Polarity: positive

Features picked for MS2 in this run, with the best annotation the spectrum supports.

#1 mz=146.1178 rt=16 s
- vs, 50-100%: 146.1178 [C7H16NO2+ (precursor)], 130.0500, 87.0442 [C4H7O2+ (C3H9N lost)], 84.0810 [C5H10N+ (C2H6O2 lost)], 84.0446 [C4H6NO+ (C3H10O lost)]
- s, 15-50%: 130.0864 [C6H12NO2+ (CH4 lost)], 72.0811 [C4H10N+ (C3H6O2 lost)], 60.0813 [C3H10N+ (C4H6O2 lost)]
- m, 4-15%: 129.1388, 112.1122, 101.0711
- w, 0-4%: 102.0550, 75.0919, 58.0656
-> The ion is C7H16NO2+.

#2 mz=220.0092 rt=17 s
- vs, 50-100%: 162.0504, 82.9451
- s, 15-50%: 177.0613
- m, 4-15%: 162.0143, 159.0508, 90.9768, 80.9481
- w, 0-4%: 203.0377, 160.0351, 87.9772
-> Not annotated.

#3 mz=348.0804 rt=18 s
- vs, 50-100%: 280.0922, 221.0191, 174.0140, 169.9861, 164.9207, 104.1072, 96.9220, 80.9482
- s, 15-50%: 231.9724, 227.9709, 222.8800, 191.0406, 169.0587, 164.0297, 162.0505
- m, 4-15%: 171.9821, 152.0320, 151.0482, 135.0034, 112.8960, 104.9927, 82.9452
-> No confident match or formula.

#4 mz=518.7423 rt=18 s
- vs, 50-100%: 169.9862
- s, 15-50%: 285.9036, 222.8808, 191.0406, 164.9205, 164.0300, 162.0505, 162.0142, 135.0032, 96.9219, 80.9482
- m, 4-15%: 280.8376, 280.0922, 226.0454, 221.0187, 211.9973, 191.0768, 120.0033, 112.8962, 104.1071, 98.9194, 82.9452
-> Unknown.

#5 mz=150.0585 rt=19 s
- vs, 50-100%: 133.0319 [C5H9O2S+ (NH3 lost)], 104.0529 [C4H10NS+ (CH2O2 lost)], 56.0500 [C3H6N+ (C2H6O2S lost)]
- s, 15-50%: 102.0551 [C4H8NO2+ (CH4S lost)], 61.0111 [C2H5S+ (C3H7NO2 lost)]
- m, 4-15%: 150.0585 [C5H12NO2S+ (precursor)], 87.0264 [C4H7S+ (CH5NO2 lost)], 74.0604 [C3H8NO+ (C2H4OS lost)], 74.0240 [C2H4NO2+ (C3H8S lost)]
- w, 0-4%: 134.0354, 86.0602, 85.0286 [C4H5O2+ (CH7NS lost)], 84.0445 [C4H6NO+ (CH6OS lost)]
-> Neutral formula C5H11NO2S ([M+H]+); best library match Methionine, SMILES CSCCC(N)C(=O)O. Class: Organic acids and derivatives > Carboxylic acids and derivatives.

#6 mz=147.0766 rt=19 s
- vs, 50-100%: 130.0500 [C5H8NO3+ (NH3 lost)], 84.0446 [C4H6NO+ (CH5NO2 lost)]
- s, 15-50%: 84.0810
- m, 4-15%: 147.0766 [C5H11N2O3+ (precursor)], 130.0864, 102.0550 [C4H8NO2+ (CH3NO lost)], 101.0711 [C4H9N2O+ (CH2O2 lost)]
- w, 0-4%: 131.0535, 103.0131, 87.0442, 85.0478
-> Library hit: Glutamine; C5H10N2O3; [M+H]+; NC(=O)CCC(N)C(=O)O.

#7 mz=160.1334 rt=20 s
- vs, 50-100%: 160.1334 [C8H18NO2+ (precursor)]
- s, 15-50%: 101.0598 [C5H9O2+ (C3H9N lost)], 60.0813 [C3H10N+]
- m, 4-15%: 83.0493 [C5H7O+ (C3H11NO lost)], 55.0548 [C4H7+]
- w, 0-4%: 114.0915, 102.0632, 59.0496
-> The ion is C8H18NO2+.

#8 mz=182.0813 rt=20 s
- vs, 50-100%: 136.0758 [C8H10NO+ (CH2O2 lost)]
- s, 15-50%: 165.0548 [C9H9O3+ (NH3 lost)], 147.0441 [C9H7O2+ (H2O + NH3 lost)], 123.0441 [C7H7O2+ (C2H5NO lost)], 119.0493 [C8H7O+ (CH5NO2 lost)]
- m, 4-15%: 137.0792, 91.0543 [C7H7+ (C2H5NO3 lost)]
- w, 0-4%: 182.0812 [C9H12NO3+ (precursor)], 95.0492 [C6H7O+ (C3H5NO2 lost)]
-> Tyrosine, C9H11NO3, [M+H]+, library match (level 2). SMILES NC(Cc1ccc(O)cc1)C(=O)O

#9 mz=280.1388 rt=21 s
- vs, 50-100%: 160.0971 [C7H14NO3+], 118.0864 [C5H12NO2+], 114.0915 [C6H12NO+], 72.0811 [C4H10N+]
- s, 15-50%: 262.1285 [C11H20NO6+ (H2O lost)], 244.1181 [C11H18NO5+ (2 H2O lost)], 216.1235 [C10H18NO4+ (CH2O2 + H2O lost)], 198.1127 [C10H16NO3+ (CH6O4 lost)], 85.0286 [C4H5O2+]
- m, 4-15%: 280.1389 [C11H22NO7+ (precursor)], 234.1339 [C10H20NO5+ (CH2O2 lost)], 221.0188, 196.0971 [C10H14NO3+ (CH8O4 lost)], 132.1020 [C6H14NO2+], 130.0864 [C6H12NO2+], 127.0391 [C6H7O3+], 104.1071 [C5H14NO+], 97.0286 [C5H5O2+], 86.0966 [C5H12N+], 84.0810 [C5H10N+], 69.0339 [C4H5O+]
- w, 0-4%: 180.1021
-> Likely formula C11H21NO7 ([M+H]+, ion C11H22NO7+).
Structure candidates for C11H21NO7 [M+H]+, most likely first: CC(C)C(NC(C=O)C(O)C(O)C(O)CO)C(=O)O 15% | N-(1-deoxy-fructopyranos-1-yl)-valine betaine, CC(C)C(NCC1(O)OCC(O)C(O)C1O)C(=O)O 10% | CC(C)C(NCC(=O)C(O)C(O)C(O)CO)C(=O)O 7% | N-(1-Deoxy-1-fructosyl)valine, CC(C)C(NCC1(O)OC(CO)C(O)C1O)C(=O)O 5% | CC(C)C(NC1OC(CO)C(O)C(O)C1O)C(=O)O 4% | something else 59%

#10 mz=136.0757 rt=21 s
- vs, 50-100%: 136.0759 [C8H10NO+ (precursor)], 119.0493 [C8H7O+ (NH3 lost)], 91.0543 [C7H7+ (CH3NO lost)]
- m, 4-15%: 118.0652 [C8H8N+ (H2O lost)], 87.0998
- w, 0-4%: 120.0525, 109.0648, 107.0491, 92.0577, 86.0966, 56.9654
-> The ion is C8H10NO+. May be an in-source fragment.

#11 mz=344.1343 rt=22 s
- vs, 50-100%: 182.0814 [C9H12NO3+], 165.0549 [C9H9O3+], 136.0759 [C8H10NO+]
- s, 15-50%: 326.1235 [C15H20NO7+ (H2O lost)], 308.1125 [C15H18NO6+ (2 H2O lost)], 280.1179 [C14H18NO5+ (CH2O2 + H2O lost)], 224.0921 [C11H14NO4+], 178.0865 [C10H12NO2+], 148.0759 [C9H10NO+], 147.0442 [C9H7O2+], 123.0441 [C7H7O2+], 85.0286 [C4H5O2+]
- m, 4-15%: 262.1075 [C14H16NO4+ (CH6O4 lost)], 194.0813 [C10H12NO3+], 176.0659, 160.0759 [C10H10NO+], 127.0391 [C6H7O3+], 121.0649 [C8H9O+], 119.0493 [C8H7O+], 107.0492 [C7H7O+], 97.0285 [C5H5O2+], 69.0339 [C4H5O+]
-> Likely formula C15H21NO8 ([M+H]+, ion C15H22NO8+). Likely class: Carboxylic acids and derivatives.
Structure candidates for C15H21NO8 [M+H]+, most likely first: O=C(O)C(Cc1ccc(O)cc1)NC1OC(CO)C(O)C(O)C1O 10% | N-Fructosyl tyrosine, O=C(O)C(Cc1ccc(O)cc1)NCC1(O)OC(CO)C(O)C1O 8% | N-(1-deoxy-fructopyranos-1-yl)-tyrosine betaine, O=C(O)C(Cc1ccc(O)cc1)NCC1(O)OCC(O)C(O)C1O 8% | O=C(O)C(Cc1ccc(O)cc1)NC1(CO)OC(CO)C(O)C1O 5% | O=CC(NC(Cc1ccc(O)cc1)C(=O)O)C(O)C(O)C(O)CO (in silico) 3% | something else 66%

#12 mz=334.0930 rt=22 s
- vs, 50-100%: 214.0512 [C7H13NNaO3S+]
- s, 15-50%: 334.0931 [C11H21NNaO7S+ (precursor)], 143.0317 [C4H8NaO4+]
- m, 4-15%: 290.1032 [C10H21NNaO5S+ (CO2 lost)], 242.1003 [C9H17NNaO5+ (C2H4O2S lost)], 203.0528 [C6H12NaO6+], 149.0188
- w, 0-4%: 272.0927, 215.0541, 173.0426
-> Likely formula C11H21NO7S ([M+Na]+, ion C11H21NNaO7S+).
Structure candidates for C11H21NO7S [M+Na]+, most likely first: CSCCC(NC(C=O)C(O)C(O)C(O)CO)C(=O)O (in silico) 12% | something else 88%

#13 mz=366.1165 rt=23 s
- vs, 50-100%: 246.0739 [C11H13NNaO4+]
- s, 15-50%: 366.1166 [C15H21NNaO8+ (precursor)], 143.0317 [C4H8NaO4+]
- m, 4-15%: 322.1260 [C14H21NNaO6+ (CO2 lost)], 247.0770, 217.9877, 193.9875
- w, 0-4%: 262.0136, 184.0735, 176.0660, 175.9767
-> Likely formula C15H21NO8 ([M+Na]+, ion C15H21NNaO8+). Likely class: Carboxylic acids and derivatives.
Structure candidates for C15H21NO8 [M+Na]+, most likely first: O=CC(NC(Cc1ccc(O)cc1)C(=O)O)C(O)C(O)C(O)CO (in silico) 9% | N-(1-deoxy-fructopyranos-1-yl)-tyrosine betaine, O=C(O)C(Cc1ccc(O)cc1)NCC1(O)OCC(O)C(O)C1O 7% | O=C(O)C(Cc1ccc(O)cc1)N=CC(O)C(O)C(O)C(O)CO (in silico) 3% | something else 81%

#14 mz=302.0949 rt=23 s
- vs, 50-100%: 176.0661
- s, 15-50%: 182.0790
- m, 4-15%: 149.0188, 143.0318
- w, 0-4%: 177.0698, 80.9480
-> Unassigned.

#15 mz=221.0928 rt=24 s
- vs, 50-100%: 175.0869 [C10H11N2O+ (CH2O2 lost)], 158.0603 [C10H8NO+ (CH5NO2 lost)]
- s, 15-50%: 203.0817 [C11H11N2O2+ (H2O lost)], 157.0764 [C10H9N2+ (CH2O2 + H2O lost)], 145.0497, 132.0444 [C8H6NO+ (C3H7NO2 lost)], 130.0653 [C9H8N+ (C2H5NO3 lost)]
- m, 4-15%: 221.0932 [C11H13N2O3+ (precursor)], 204.0658 [C11H10NO3+ (NH3 lost)], 203.0522, 193.0293, 179.9716, 179.0229, 161.9613, 151.0186, 134.9966, 119.0019, 116.9862, 100.9912, 86.0965, 85.0287 [C4H5O2+], 56.9653
-> Likely formula C11H12N2O3 ([M+H]+, ion C11H13N2O3+).
Structure candidates for C11H12N2O3 [M+H]+, most likely first: Oxindolylalanine, NC(CC1C(=O)Nc2ccccc21)C(=O)O 33% | O=C(O)C1CC2(O)c3ccccc3NC2N1 12% | O=CC1CC2(O)c3ccccc3NC2(O)N1 5% | something else 50%

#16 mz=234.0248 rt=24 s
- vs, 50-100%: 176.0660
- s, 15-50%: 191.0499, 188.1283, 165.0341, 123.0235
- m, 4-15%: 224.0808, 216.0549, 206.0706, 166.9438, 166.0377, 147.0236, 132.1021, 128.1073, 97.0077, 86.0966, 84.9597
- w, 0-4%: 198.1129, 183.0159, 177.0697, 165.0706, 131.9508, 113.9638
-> No annotation.

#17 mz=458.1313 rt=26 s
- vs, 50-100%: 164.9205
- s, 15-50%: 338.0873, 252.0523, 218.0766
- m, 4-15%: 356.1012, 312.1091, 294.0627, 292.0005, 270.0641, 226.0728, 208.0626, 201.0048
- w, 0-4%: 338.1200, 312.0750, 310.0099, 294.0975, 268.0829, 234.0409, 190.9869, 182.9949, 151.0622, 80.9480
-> Not annotated.

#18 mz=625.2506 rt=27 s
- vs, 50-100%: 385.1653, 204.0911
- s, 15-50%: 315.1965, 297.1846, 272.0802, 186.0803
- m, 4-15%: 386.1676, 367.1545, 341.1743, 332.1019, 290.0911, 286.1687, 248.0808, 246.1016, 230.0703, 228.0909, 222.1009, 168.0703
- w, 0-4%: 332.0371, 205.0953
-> No confident match or formula.

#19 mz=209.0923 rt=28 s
- vs, 50-100%: 192.0657 [C10H10NO3+ (NH3 lost)], 146.0602 [C9H8NO+ (CH5NO2 lost)], 94.0652 [C6H8N+ (*c1ccccc1N)]
- s, 15-50%: 174.0552 [C10H8NO2+ (H2O + NH3 lost)], 150.0551 [C8H8NO2+ (C2H5NO lost)], 136.0758 [C8H10NO+ (*CC(=O)c1ccccc1N)], 120.0445 [C7H6NO+ (*C(=O)c1ccccc1N)]
- m, 4-15%: 164.0708 [C9H10NO2+ (CH3NO lost)], 163.0868 [C9H11N2O+ (CH2O2 lost)], 132.0445 [C8H6NO+ (C2H7NO2 lost)], 118.0652 [C8H8N+ (C2H5NO3 lost)], 104.0495 [C7H6N+], 99.0078 [C4H3O3+], 74.0240 [C2H4NO2+]
- w, 0-4%: 209.0927 [C10H13N2O3+ (precursor)], 193.0692, 175.0585, 147.0639, 121.0843, 95.0685, 88.0394 [C3H6NO2+]
-> C10H12N2O3, seen as [M+H]+. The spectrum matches Kynurenine, Nc1ccccc1C(=O)CC(N)C(=O)O (MSI level 2). Belongs to Organic oxygen compounds / Organooxygen compounds.

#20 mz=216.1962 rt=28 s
- vs, 50-100%: 216.1963 [C12H26NO2+ (precursor)], 116.1072 [C6H14NO+]
- s, 15-50%: 76.0760 [C3H10NO+]
- m, 4-15%: 72.0812 [C4H10N+]
- w, 0-4%: 193.0021, 160.1333, 157.0263, 149.0187, 123.1168 [C9H15+ (C3H11NO2 lost)], 117.1105, 116.0707 [C5H10NO2+], 85.0651 [C5H9O+], 84.0808 [C5H10N+], 80.9480
-> Likely formula C12H25NO2 ([M+H]+, ion C12H26NO2+).
Structure candidates for C12H25NO2 [M+H]+, most likely first: 1-(2-hydroxypropyl)-2,2,6,6-tetramethylpiperidin-4-ol, CC(O)CN1C(C)(C)CC(O)CC1(C)C 30% | 1-(3-hydroxypropyl)-2,2,6,6-tetramethylpiperidin-4-ol, CC1(C)CC(O)CC(C)(C)N1CCCO (in silico) 8% | 1-(2-methoxyethyl)-2,2,6,6-tetramethylpiperidin-4-ol, COCCN1C(C)(C)CC(O)CC1(C)C 4% | something else 58%

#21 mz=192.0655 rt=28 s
- vs, 50-100%: 146.0602 [C9H8NO+ (CH2O2 lost)]
- s, 15-50%: 174.0553 [C10H8NO2+ (H2O lost)], 150.0552 [C8H8NO2+ (C2H2O lost)], 99.0078 [C4H3O3+ (C6H7N lost)], 94.0653 [C6H8N+ (C4H2O3 lost)]
- m, 4-15%: 192.0657 [C10H10NO3+ (precursor)], 164.0707 [C9H10NO2+ (CO lost)], 147.0636, 132.0446 [C8H6NO+ (C2H4O2 lost)], 104.0496 [C7H6N+ (C3H4O3 lost)]
- w, 0-4%: 146.0965, 136.0759, 118.0654
-> The ion is C10H10NO3+.

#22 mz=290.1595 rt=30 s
- vs, 50-100%: 290.1599 [C13H24NO6+ (precursor)], 85.0286 [C4H5O2+]
- s, 15-50%: 231.0870 [C10H15O6+ (C3H9N lost)], 213.0760 [C10H13O5+ (C3H11NO lost)], 147.0655, 129.0548 [C6H9O3+], 111.0443 [C6H7O2+], 60.0813 [C3H10N+]
- m, 4-15%: 222.0440, 144.1024 [C7H14NO2+], 120.0810, 101.0599 [C5H9O2+]
- w, 0-4%: 272.0218, 250.0387, 245.0934, 240.0548, 166.0859, 86.0319, 83.0494 [C5H7O+]
-> C13H23NO6, seen as [M+H]+: CAR 6:1;O2. Compound class: acylcarnitine.

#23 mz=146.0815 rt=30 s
- vs, 50-100%: 130.0501 [C5H8NO3+ (CH4 lost)], 84.0446 [C4H6NO+ (C2H6O2 lost)], 76.0396 [C2H6NO2+ (C4H6O lost)], 71.0495 [C4H7O+ (C2H5NO2 lost)]
- s, 15-50%: 122.0194, 84.0810 [C5H10N+ (CH2O3 lost)]
- m, 4-15%: 146.0805 [C6H12NO3+ (precursor)], 130.0864, 128.0707 [C6H10NO2+ (H2O lost)], 124.0151, 123.9647, 118.0654, 111.0442 [C6H7O2+ (H2O + NH3 lost)], 110.0604 [C6H8NO+ (2 H2O lost)], 100.0757 [C5H10NO+ (CH2O2 lost)], 99.0441 [C5H7O2+ (CH5NO lost)], 85.0285 [C4H5O2+ (C2H7NO lost)], 84.9599, 83.0493 [C5H7O+ (CH5NO2 lost)], 81.0338 [C5H5O+ (CH7NO2 lost)], 72.0812 [C4H10N+ (C2H2O3 lost)]
- w, 0-4%: 70.0373
-> Likely formula C6H11NO3 ([M+H]+, ion C6H12NO3+). Likely class: Carboxylic acids and derivatives.

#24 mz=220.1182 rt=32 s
- vs, 50-100%: 90.0551 [C3H8NO2+]
- s, 15-50%: 220.1181 [C9H18NO5+ (precursor)], 202.1075 [C9H16NO4+ (H2O lost)], 184.0970 [C9H14NO3+ (2 H2O lost)], 116.0343 [C4H6NO3+ (*C(=O)NCCC(=O)O)]
- m, 4-15%: 142.0865 [C7H12NO2+ (C2H6O3 lost)], 124.0758 [C7H10NO+ (C2H8O4 lost)], 103.0755 [C5H11O2+ (*C(O)C(C)(C)CO)], 98.0238 [C4H4NO2+], 85.0650 [C5H9O+], 72.0447 [C3H6NO+]
- w, 0-4%: 174.1127 [C8H16NO3+ (CH2O2 lost)], 166.0863 [C9H12NO2+ (3 H2O lost)], 160.0969 [C7H14NO3+ (*CNC(=O)C(O)C(C)(C)CO)], 100.0394 [C4H6NO2+], 95.0492 [C6H7O+], 73.0287 [C3H5O2+], 69.0702 [C5H9+], 59.0496 [C3H7O+], 57.0704 [C4H9+]
-> pantothenic acid, C9H17NO5, [M+H]+, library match (level 2). SMILES CC(C)(CO)C(O)C(=O)NCCC(=O)O. Belongs to Organic oxygen compounds / Organooxygen compounds.

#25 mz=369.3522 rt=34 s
- vs, 50-100%: 369.3517 [C27H45+ (precursor)], 147.1172 [C11H15+]
- s, 15-50%: 287.2743 [C21H35+ (C6H10 lost)], 189.0742, 188.0709, 175.1484 [C13H19+], 161.1326 [C12H17+], 149.1327 [C11H17+], 135.1173 [C10H15+], 133.1015 [C10H13+], 123.1170 [C9H15+], 121.1014 [C9H13+], 109.1011 [C8H13+], 107.0859 [C8H11+], 105.0702 [C8H9+], 95.0857 [C7H11+], 81.0702 [C6H9+], 69.0703 [C5H9+]
- m, 4-15%: 119.0858 [C9H11+], 97.1011 [C7H13+], 83.0859 [C6H11+], 57.0704 [C4H9+]
-> The ion is C27H45+.
